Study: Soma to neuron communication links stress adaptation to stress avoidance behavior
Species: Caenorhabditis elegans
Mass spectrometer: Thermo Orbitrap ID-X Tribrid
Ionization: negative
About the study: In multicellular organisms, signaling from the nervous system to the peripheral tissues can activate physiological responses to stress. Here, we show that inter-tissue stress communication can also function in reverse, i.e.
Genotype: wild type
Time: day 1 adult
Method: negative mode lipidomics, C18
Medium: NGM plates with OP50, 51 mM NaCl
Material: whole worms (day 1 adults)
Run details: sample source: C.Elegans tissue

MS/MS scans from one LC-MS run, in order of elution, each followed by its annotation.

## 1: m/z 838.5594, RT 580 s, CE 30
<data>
<Peak mass="107.9638" height="0.12"/>
<Peak mass="176.8385" height="0.12"/>
<Peak mass="240.8515" height="0.13"/>
<Peak mass="255.2335" height="0.51" assignment="C16H31O2-"/>
<Peak mass="267.2338" height="0.15" assignment="C17H31O2-"/>
<Peak mass="301.2169" height="1.00" assignment="C20H29O2-"/>
<Peak mass="303.2337" height="0.44" assignment="C20H31O2-"/>
<Peak mass="441.6796" height="0.15"/>
<Peak mass="480.3046" height="0.21"/>
<Peak mass="764.5240" height="0.24" assignment="C43H75NO8P- (C3H6O2 lost)"/>
</data>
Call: phosphatidylcholine; PC 16:0_20:5; C44H78NO8P; [M+CH3COO]-. Chain lengths come from the fragments; sn-positions and double-bond positions are open.

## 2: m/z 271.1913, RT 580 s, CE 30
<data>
<Peak mass="59.0140" height="0.65" assignment="C2H3O2-"/>
<Peak mass="87.0085" height="0.70" assignment="C3H3O3-"/>
<Peak mass="97.0654" height="0.42" assignment="C6H9O-"/>
<Peak mass="109.9420" height="0.40"/>
<Peak mass="111.0458" height="0.48" assignment="C6H7O2-"/>
<Peak mass="213.1508" height="0.62"/>
<Peak mass="227.1272" height="0.52"/>
<Peak mass="271.1915" height="1.00" assignment="C15H27O4- (precursor)"/>
</data>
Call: The ion is C15H27O4-.

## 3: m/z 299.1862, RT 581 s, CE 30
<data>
<Peak mass="59.0137" height="0.66" assignment="C2H3O2-"/>
<Peak mass="86.1236" height="0.36"/>
<Peak mass="87.0085" height="0.62" assignment="C3H3O3-"/>
<Peak mass="217.0069" height="0.30"/>
<Peak mass="257.9685" height="0.32"/>
<Peak mass="299.1880" height="1.00" assignment="C16H27O5- (precursor)"/>
</data>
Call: The ion is C16H27O5-.

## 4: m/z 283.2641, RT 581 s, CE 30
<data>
<Peak mass="57.0344" height="0.01" assignment="C3H5O-"/>
<Peak mass="59.0137" height="0.01" assignment="C2H3O2-"/>
<Peak mass="81.0344" height="0.01" assignment="C5H5O-"/>
<Peak mass="83.0500" height="0.01" assignment="C5H7O-"/>
<Peak mass="99.0451" height="0.01" assignment="C5H7O2-"/>
<Peak mass="239.2019" height="0.01" assignment="C15H27O2- (C3H8 lost)"/>
<Peak mass="283.2641" height="1.00" assignment="C18H35O2- (precursor)"/>
</data>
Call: The ion is C18H35O2-. Likely class: Fatty Acyls. Possibly formed in the source.

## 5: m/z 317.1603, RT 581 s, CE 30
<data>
<Peak mass="57.0345" height="0.29" assignment="C3H5O-"/>
<Peak mass="59.0137" height="1.00" assignment="C2H3O2-"/>
<Peak mass="87.0089" height="0.27" assignment="C3H3O3-"/>
<Peak mass="99.0452" height="0.38" assignment="C5H7O2-"/>
<Peak mass="139.0772" height="0.15" assignment="C8H11O2-"/>
<Peak mass="150.8301" height="0.14"/>
<Peak mass="317.1600" height="0.32" assignment="C15H25O7- (precursor)"/>
</data>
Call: The ion is C15H25O7-.

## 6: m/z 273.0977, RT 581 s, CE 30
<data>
<Peak mass="59.0138" height="1.00" assignment="C2H3O2-"/>
<Peak mass="87.0089" height="0.32" assignment="C3H3O3-"/>
<Peak mass="213.0765" height="0.72" assignment="C10H13O5- (C2H4O2 lost)"/>
<Peak mass="273.1000" height="0.35" assignment="C12H17O7- (precursor)"/>
</data>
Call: The ion is C12H17O7-.

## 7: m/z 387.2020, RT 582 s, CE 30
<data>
<Peak mass="59.0138" height="1.00" assignment="C2H3O2-"/>
<Peak mass="87.0079" height="0.21" assignment="C3H3O3-"/>
<Peak mass="138.1587" height="0.17"/>
<Peak mass="242.8961" height="0.19"/>
<Peak mass="387.2034" height="0.47" assignment="C19H31O8- (precursor)"/>
</data>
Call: The ion is C19H31O8-.

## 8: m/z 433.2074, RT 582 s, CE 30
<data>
<Peak mass="59.0137" height="1.00" assignment="C2H3O2-"/>
<Peak mass="73.0295" height="0.25" assignment="C3H5O2-"/>
<Peak mass="87.0090" height="0.25" assignment="C3H3O3-"/>
<Peak mass="118.1201" height="0.17"/>
<Peak mass="130.8308" height="0.19"/>
<Peak mass="257.9066" height="0.17"/>
</data>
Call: The ion is C20H33O10-.

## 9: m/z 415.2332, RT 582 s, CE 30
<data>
<Peak mass="59.0137" height="1.00" assignment="C2H3O2-"/>
<Peak mass="87.0087" height="0.44" assignment="C3H3O3-"/>
<Peak mass="138.9423" height="0.16"/>
<Peak mass="139.8206" height="0.17"/>
<Peak mass="143.0712" height="0.31" assignment="C7H11O3-"/>
<Peak mass="415.2386" height="0.19" assignment="C21H35O8- (precursor)"/>
</data>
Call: The ion is C21H35O8-.
Structure candidates for C20H34O6 [M+HCOO]-, most likely first: Platenolide II, CCC1CC(C)C(O)C=CC=CCC(C)OC(=O)CC(O)C(OC)C1O: 0.29; not listed: 0.71

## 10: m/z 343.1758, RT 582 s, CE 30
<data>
<Peak mass="59.0140" height="1.00" assignment="C2H3O2-"/>
<Peak mass="71.0442" height="0.26"/>
<Peak mass="87.0086" height="0.41" assignment="C3H3O3-"/>
</data>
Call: The ion is C17H27O7-.

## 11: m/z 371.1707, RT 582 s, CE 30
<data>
<Peak mass="59.0137" height="1.00" assignment="C2H3O2-"/>
<Peak mass="87.0089" height="0.28" assignment="C3H3O3-"/>
<Peak mass="161.9542" height="0.22"/>
<Peak mass="252.1176" height="0.21"/>
</data>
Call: The ion is C18H27O8-.

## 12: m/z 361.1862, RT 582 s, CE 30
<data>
<Peak mass="54.9442" height="0.19"/>
<Peak mass="59.0138" height="1.00" assignment="C2H3O2-"/>
<Peak mass="97.0662" height="0.23" assignment="C6H9O-"/>
<Peak mass="113.0614" height="0.21" assignment="C6H9O2-"/>
<Peak mass="295.7007" height="0.17"/>
<Peak mass="301.1659" height="0.20" assignment="C15H25O6- (C2H4O2 lost)"/>
</data>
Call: The ion is C17H29O8-.

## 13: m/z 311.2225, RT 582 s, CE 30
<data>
<Peak mass="223.2074" height="0.59" assignment="C15H27O- (C3H4O3 lost)"/>
<Peak mass="249.9128" height="0.26"/>
<Peak mass="267.1973" height="0.36" assignment="C16H27O3- (C2H4O lost)"/>
<Peak mass="311.2227" height="1.00" assignment="C18H31O4- (precursor)"/>
</data>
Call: The ion is C18H31O4-.

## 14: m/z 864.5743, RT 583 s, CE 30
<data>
<Peak mass="168.0426" height="0.05" assignment="C4H11NO4P-"/>
<Peak mass="224.0700" height="0.04" assignment="C7H15NO5P-"/>
<Peak mass="257.2276" height="0.16" assignment="C19H29-"/>
<Peak mass="281.2485" height="0.64" assignment="C18H33O2-"/>
<Peak mass="301.2172" height="1.00" assignment="C20H29O2-"/>
<Peak mass="302.2209" height="0.06"/>
<Peak mass="506.3257" height="0.11" assignment="C25H49NO7P-"/>
<Peak mass="790.5386" height="0.26" assignment="C45H77NO8P- (C3H6O2 lost)"/>
<Peak mass="791.5417" height="0.05"/>
</data>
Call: phosphatidylcholine; PC 18:1_20:5; C46H80NO8P; [M+CH3COO]-. Chain lengths come from the fragments; sn-positions and double-bond positions are open.

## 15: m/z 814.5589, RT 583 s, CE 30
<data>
<Peak mass="255.2329" height="0.33" assignment="C16H31O2-"/>
<Peak mass="277.2174" height="1.00" assignment="C18H29O2-"/>
<Peak mass="278.2209" height="0.05"/>
<Peak mass="480.3095" height="0.06" assignment="C23H47NO7P-"/>
<Peak mass="740.5240" height="0.22" assignment="C41H75NO8P- (C3H6O2 lost)"/>
</data>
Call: Level 3: PC 16:0_18:3 | C42H78NO8P | [M+CH3COO]-. Chain lengths come from the fragments; sn-positions and double-bond positions are open.

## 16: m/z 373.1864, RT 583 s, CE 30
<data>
<Peak mass="59.0138" height="1.00" assignment="C2H3O2-"/>
<Peak mass="66.9712" height="0.16"/>
<Peak mass="87.0093" height="0.20" assignment="C3H3O3-"/>
<Peak mass="113.0608" height="0.18" assignment="C6H9O2-"/>
<Peak mass="143.0723" height="0.15" assignment="C7H11O3-"/>
<Peak mass="148.8612" height="0.15"/>
<Peak mass="174.0674" height="0.14"/>
</data>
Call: The ion is C18H29O8-.

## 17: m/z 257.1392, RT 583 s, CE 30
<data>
<Peak mass="59.0138" height="0.30" assignment="C2H3O2-"/>
<Peak mass="73.0291" height="0.24" assignment="C3H5O2-"/>
<Peak mass="87.0087" height="0.56" assignment="C3H3O3-"/>
<Peak mass="110.8443" height="0.26"/>
<Peak mass="153.0919" height="0.38" assignment="C9H13O2-"/>
<Peak mass="213.1132" height="0.30" assignment="C11H17O4- (C2H4O lost)"/>
<Peak mass="257.1404" height="1.00" assignment="C13H21O5- (precursor)"/>
</data>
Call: The ion is C13H21O5-.

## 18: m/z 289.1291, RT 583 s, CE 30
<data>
<Peak mass="59.0138" height="1.00" assignment="C2H3O2-"/>
<Peak mass="59.0555" height="0.08"/>
<Peak mass="60.0170" height="0.11"/>
<Peak mass="87.0091" height="0.11" assignment="C3H3O3-"/>
<Peak mass="97.0664" height="0.08" assignment="C6H9O-"/>
<Peak mass="113.0605" height="0.16" assignment="C6H9O2-"/>
<Peak mass="289.1292" height="0.17" assignment="C13H21O7- (precursor)"/>
</data>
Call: Tentative composition C13H21O7-.

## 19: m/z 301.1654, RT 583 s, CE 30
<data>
<Peak mass="52.9535" height="0.18"/>
<Peak mass="59.0138" height="1.00" assignment="C2H3O2-"/>
<Peak mass="280.0163" height="0.19"/>
</data>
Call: The ion is C15H25O6-.

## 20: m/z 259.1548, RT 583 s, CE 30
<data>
<Peak mass="51.0395" height="0.16"/>
<Peak mass="57.0344" height="0.19" assignment="C3H5O-"/>
<Peak mass="59.0139" height="0.56" assignment="C2H3O2-"/>
<Peak mass="69.0225" height="0.12"/>
<Peak mass="73.0298" height="0.14" assignment="C3H5O2-"/>
<Peak mass="87.0088" height="1.00" assignment="C3H3O3-"/>
<Peak mass="95.1315" height="0.11"/>
<Peak mass="95.9790" height="0.13"/>
<Peak mass="99.0450" height="0.18" assignment="C5H7O2-"/>
<Peak mass="113.0611" height="0.18" assignment="C6H9O2-"/>
<Peak mass="153.0924" height="0.13" assignment="C9H13O2-"/>
<Peak mass="259.1561" height="0.41" assignment="C13H23O5- (precursor)"/>
</data>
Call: The ion is C13H23O5-.
